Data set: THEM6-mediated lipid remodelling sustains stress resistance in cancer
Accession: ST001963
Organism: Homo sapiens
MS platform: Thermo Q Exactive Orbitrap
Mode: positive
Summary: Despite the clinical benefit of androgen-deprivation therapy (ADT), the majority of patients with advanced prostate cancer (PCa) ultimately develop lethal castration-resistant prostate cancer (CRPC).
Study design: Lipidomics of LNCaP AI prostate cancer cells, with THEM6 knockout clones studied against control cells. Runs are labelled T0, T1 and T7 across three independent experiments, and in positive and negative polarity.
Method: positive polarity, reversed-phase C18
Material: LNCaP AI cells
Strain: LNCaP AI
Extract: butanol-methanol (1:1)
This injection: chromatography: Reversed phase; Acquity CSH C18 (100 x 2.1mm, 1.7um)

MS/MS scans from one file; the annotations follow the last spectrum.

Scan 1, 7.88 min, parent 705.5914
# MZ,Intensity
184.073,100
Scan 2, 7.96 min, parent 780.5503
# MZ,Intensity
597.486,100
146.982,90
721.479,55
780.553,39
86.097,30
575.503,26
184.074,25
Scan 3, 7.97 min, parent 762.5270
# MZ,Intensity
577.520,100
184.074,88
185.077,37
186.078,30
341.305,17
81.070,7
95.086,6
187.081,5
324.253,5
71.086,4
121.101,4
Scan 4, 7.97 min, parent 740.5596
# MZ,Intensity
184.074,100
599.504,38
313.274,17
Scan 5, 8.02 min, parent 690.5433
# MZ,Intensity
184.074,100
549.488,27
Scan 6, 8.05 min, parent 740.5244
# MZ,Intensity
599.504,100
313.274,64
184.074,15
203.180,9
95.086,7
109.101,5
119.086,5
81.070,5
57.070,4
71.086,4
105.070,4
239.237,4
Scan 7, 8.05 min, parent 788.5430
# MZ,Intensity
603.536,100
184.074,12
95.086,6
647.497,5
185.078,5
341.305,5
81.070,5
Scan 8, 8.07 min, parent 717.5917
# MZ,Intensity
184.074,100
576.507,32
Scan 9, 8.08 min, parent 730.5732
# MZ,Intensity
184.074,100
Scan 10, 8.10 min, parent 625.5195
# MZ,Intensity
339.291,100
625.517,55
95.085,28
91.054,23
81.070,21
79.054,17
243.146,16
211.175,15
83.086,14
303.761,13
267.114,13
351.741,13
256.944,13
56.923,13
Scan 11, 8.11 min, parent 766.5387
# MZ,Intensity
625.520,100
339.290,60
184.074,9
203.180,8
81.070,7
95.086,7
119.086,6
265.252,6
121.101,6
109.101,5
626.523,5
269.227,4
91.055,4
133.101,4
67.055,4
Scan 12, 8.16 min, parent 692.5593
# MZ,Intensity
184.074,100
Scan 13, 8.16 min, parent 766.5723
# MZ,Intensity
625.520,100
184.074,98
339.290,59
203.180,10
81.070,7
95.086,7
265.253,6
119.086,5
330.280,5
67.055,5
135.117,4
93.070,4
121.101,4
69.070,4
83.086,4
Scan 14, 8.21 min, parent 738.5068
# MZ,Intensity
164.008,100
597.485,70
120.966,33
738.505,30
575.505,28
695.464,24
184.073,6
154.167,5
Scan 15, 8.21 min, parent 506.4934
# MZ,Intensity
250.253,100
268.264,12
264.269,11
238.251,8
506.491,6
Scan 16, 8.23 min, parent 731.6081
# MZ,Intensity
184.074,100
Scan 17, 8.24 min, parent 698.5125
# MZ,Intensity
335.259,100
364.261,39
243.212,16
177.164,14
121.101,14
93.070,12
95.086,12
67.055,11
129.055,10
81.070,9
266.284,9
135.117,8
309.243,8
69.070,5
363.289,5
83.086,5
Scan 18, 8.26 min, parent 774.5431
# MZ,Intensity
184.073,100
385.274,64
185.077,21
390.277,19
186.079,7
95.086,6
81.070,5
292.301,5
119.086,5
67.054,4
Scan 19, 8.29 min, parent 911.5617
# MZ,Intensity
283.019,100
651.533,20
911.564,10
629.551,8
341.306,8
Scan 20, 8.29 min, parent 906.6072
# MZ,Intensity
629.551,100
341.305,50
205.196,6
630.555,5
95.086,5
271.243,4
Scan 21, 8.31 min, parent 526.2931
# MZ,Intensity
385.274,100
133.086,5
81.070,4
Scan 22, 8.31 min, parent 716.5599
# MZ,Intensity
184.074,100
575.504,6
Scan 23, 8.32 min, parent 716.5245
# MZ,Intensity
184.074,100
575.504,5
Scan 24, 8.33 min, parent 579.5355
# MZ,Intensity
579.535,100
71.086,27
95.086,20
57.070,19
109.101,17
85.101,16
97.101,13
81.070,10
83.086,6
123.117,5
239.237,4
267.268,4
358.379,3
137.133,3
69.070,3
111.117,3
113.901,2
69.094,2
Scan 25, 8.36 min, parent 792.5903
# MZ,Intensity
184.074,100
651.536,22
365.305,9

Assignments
1 (705.5914): Ion formula C39H82N2O6P+; adduct and structure open. Likely class: Sphingolipids.
Annotated peaks: 184.073 C5H15NO4P+
2 (780.5503): Ion C42H80NNaO8P+, likely [M+Na]+ of C42H80NO8P; structure open. Likely class: Glycerophospholipids.
Annotated peaks: 86.097 C5H12N+; 146.982 C2H5NaO4P+; 721.479 C39H71NaO8P+ loss of C3H9N; 780.553 C42H80NNaO8P+ precursor
3 (762.5270): Fragments are those of a phosphatidylserine. Mass fits PS 34:1, C40H76NO10P, as [M+H]+.
Annotated peaks: 71.086 C5H11+; 81.070 C6H9+; 95.086 C7H11+; 121.101 C9H13+; 324.253 C19H34NO3+; 341.305 C21H41O3+; 577.520 C37H69O4+
4 (740.5596): [M+H]+ of PC O-34:4, C42H78NO7P (rule-based lipid annotation).
Annotated peaks: 184.074 C5H15NO4P+; 313.274 C19H37O3+; 599.504 C39H67O4+
5 (690.5433): Ion C38H77NO7P+, likely [M+H]+ of C38H76NO7P; structure open. Likely class: Glycerophospholipids. (p = 0.95).
Annotated peaks: 184.074 C5H15NO4P+; 549.488 C35H65O4+
6 (740.5244): Ion formula C41H75NO8P+; adduct and structure open. Likely class: Glycerophospholipids.
Annotated peaks: 57.070 C4H9+; 71.086 C5H11+; 81.070 C6H9+; 95.086 C7H11+; 105.070 C8H9+; 109.101 C8H13+; 119.086 C9H11+; 184.074 C5H15NO4P+; 203.180 C15H23+; 239.237 C16H31O+; 313.274 C19H37O3+; 599.504 C39H67O4+
7 (788.5430): [M+H]+ of PS 36:2, C42H78NO10P (rule-based lipid annotation).
Annotated peaks: 81.070 C6H9+; 95.086 C7H11+; 341.305 C21H41O3+; 603.536 C39H71O4+
8 (717.5917): Fragments are those of a sphingomyelin. Mass fits SM 35:1;O2, C40H81N2O6P, as [M+H]+. Sum composition; the individual chains are not resolved.
Annotated peaks: 184.074 C5H15NO4P+
9 (730.5732): Precursor ion composition C41H81NO7P+; no structure assigned.
Annotated peaks: 184.074 C5H15NO4P+
10 (625.5195): Ion formula C39H70NaO4+; adduct and structure open. Another ion of the same compound would help confirm this. (p = 0.95).
Annotated peaks: 79.054 C6H7+; 81.070 C6H9+; 83.086 C6H11+; 91.054 C7H7+; 95.085 C7H11+; 339.291 C21H39O3+; 625.517 C39H70NaO4+ precursor
11 (766.5387): Ion formula C43H77NO8P+; adduct and structure open. Likely class: Glycerophospholipids. (p = 1.00).
Annotated peaks: 67.055 C5H7+; 81.070 C6H9+; 91.055 C7H7+; 95.086 C7H11+; 109.101 C8H13+; 119.086 C9H11+; 121.101 C9H13+; 133.101 C10H13+; 184.074 C5H15NO4P+; 203.180 C15H23+; 265.252 C18H33O+; 269.227 C20H29+; 339.290 C21H39O3+; 625.520 C41H69O4+
12 (692.5593): [M+H]+ of PC O-30:0, C38H78NO7P. (p = 0.99).
Annotated peaks: 184.074 C5H15NO4P+
13 (766.5723): [M+H]+ of PC O-36:5, C44H80NO7P (rule-based lipid annotation).
Annotated peaks: 67.055 C5H7+; 69.070 C5H9+; 81.070 C6H9+; 83.086 C6H11+; 93.070 C7H9+; 95.086 C7H11+; 119.086 C9H11+; 121.101 C9H13+; 135.117 C10H15+; 184.074 C5H15NO4P+; 203.180 C15H23+; 265.253 C18H33O+; 330.280 C22H36NO+; 339.290 C21H39O3+
14 (738.5068): Ion formula C39H74NNaO8P+; adduct and structure open. Likely class: Glycerophospholipids. (p = 0.95).
Annotated peaks: 164.008 C2H8NNaO4P+; 575.505 C37H67O4+; 597.485 C37H66NaO4+; 695.464 C37H69NaO8P+ loss of C2H5N; 738.505 C39H74NNaO8P+ precursor
15 (506.4934): Ion C33H64NO2+, likely [M+H-H2O]+ of C33H65NO3; structure open. Likely class: Sphingolipids.
Annotated peaks: 250.253 C17H32N+; 264.269 C18H34N+; 268.264 C17H34NO+; 506.491 C33H64NO2+ precursor
16 (731.6081): Ion formula C41H84N2O6P+; adduct and structure open. Likely class: Sphingolipids. (p = 1.00).
Annotated peaks: 184.074 C5H15NO4P+
17 (698.5125): Ion formula C39H73NO7P+; adduct and structure open. Likely class: Glycerophospholipids.
Annotated peaks: 67.055 C5H7+; 69.070 C5H9+; 81.070 C6H9+; 83.086 C6H11+; 93.070 C7H9+; 95.086 C7H11+; 121.101 C9H13+; 129.055 C6H9O3+; 135.117 C10H15+; 177.164 C13H21+; 243.212 C18H27+; 266.284 C18H36N+; 309.243 C19H33O3+; 335.259 C21H35O3+; 363.289 C23H39O3+; 364.261 C18H39NO4P+
18 (774.5431): Ion formula C45H77NO7P+; adduct and structure open. Likely class: Glycerophospholipids. (p = 0.99).
Annotated peaks: 67.054 C5H7+; 81.070 C6H9+; 95.086 C7H11+; 119.086 C9H11+; 184.073 C5H15NO4P+; 292.301 C20H38N+; 385.274 C25H37O3+; 390.277 C20H41NO4P+
19 (911.5617): [M+Na]+ of PI 38:3, C47H85O13P.
Annotated peaks: 283.019 C6H13NaO9P+; 341.306 C21H41O3+; 911.564 C47H85NaO13P+ precursor
20 (906.6072): [M+NH4]+ of PI 38:3, C47H85O13P (rule-based lipid annotation).
Annotated peaks: 95.086 C7H11+; 205.196 C15H25+; 271.243 C20H31+; 341.305 C21H41O3+; 629.551 C41H73O4+
21 (526.2931): Fragments are those of a lysophosphatidylethanolamine. Mass fits LPE 22:6, C27H44NO7P, as [M+H]+. Double-bond position and branching are not determined.
Annotated peaks: 81.070 C6H9+; 385.274 C25H37O3+
22 (716.5599): Ion C40H79NO7P+, likely [M+H]+ of C40H78NO7P; structure open. Likely class: Glycerophospholipids. (p = 0.95).
Annotated peaks: 184.074 C5H15NO4P+; 575.504 C37H67O4+
23 (716.5245): Ion formula C39H75NO8P+; adduct and structure open. Likely class: Glycerophospholipids. (p = 0.99).
Annotated peaks: 184.074 C5H15NO4P+; 575.504 C37H67O4+
24 (579.5355): Ion formula C37H71O4+; adduct and structure open. Likely class: Glycerolipids. (p = 1.00).
Annotated peaks: 57.070 C4H9+; 69.070 C5H9+; 71.086 C5H11+; 81.070 C6H9+; 83.086 C6H11+; 85.101 C6H13+; 95.086 C7H11+; 97.101 C7H13+; 109.101 C8H13+; 111.117 C8H15+; 123.117 C9H15+; 137.133 C10H17+; 239.237 C16H31O+; 267.268 C18H35O+; 579.535 C37H71O4+ precursor
25 (792.5903): Lipid: PC O-38:6 (C46H82NO7P, [M+H]+).
Annotated peaks: 184.074 C5H15NO4P+; 365.305 C23H41O3+
